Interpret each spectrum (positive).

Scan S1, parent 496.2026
57.0344 3%
61.0293 4%
69.0343 9% C4H5O+
73.0291 4%
81.0342 4% C5H5O+
85.0291 39% C4H5O2+
91.0548 11% C7H7+
97.0289 9% C5H5O2+
99.0445 3%
109.0287 2%
119.0495 7% C8H7O+
127.0391 13% C6H7O3+
137.0598 100% C8H9O2+
145.0496 13% C6H9O4+
155.0703 18% C8H11O3+
163.0393 11% C9H7O3+
163.0600 17% C6H11O5+
179.0703 2%
221.0810 2%
237.0280 3%
263.0917 4% C14H15O5+
281.1017 3%
Annotation: C20H34NO13+; most likely C20H30O13 as [M+NH4]+. No structure assigned. Likely class: Organooxygen compounds. Energy setting: 27.5.

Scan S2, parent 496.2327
56.9656 3%
67.0551 13% C5H7+
68.0585 2%
81.0705 4%
87.0810 2%
91.0547 10% C7H7+
93.0704 4% C7H9+
105.0703 3%
107.0862 5% C8H11+
109.1015 9% C8H13+
110.1045 2%
119.0493 20% C8H7O+
133.1013 7% C10H13+
147.0441 100% C9H7O2+
148.0477 3%
153.1275 7% C10H17O+
239.0235 3%
243.0150 2%
257.0334 5%
258.0370 2%
261.0269 3%
297.1485 4%
Annotation: C28H34NO7+; most likely C28H30O7 as [M+NH4]+. No structure assigned. Energy setting: 27.5.

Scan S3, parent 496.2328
67.0551 4%
91.0548 9% C7H7+
105.0704 5% C8H9+
109.1015 2%
119.0494 19% C8H7O+
133.1013 6% C10H13+
147.0441 100% C9H7O2+
148.0477 2%
297.1494 4% C19H21O3+
Annotation: Composition C28H34NO7+; not identified further. Energy setting: 27.5.

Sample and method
Species named by the depositors: Michelia maudiae
MS platform: Q Exactive
Data set: Reference metabolome of Michelia maudiae, several tissues, redundant spectra removed
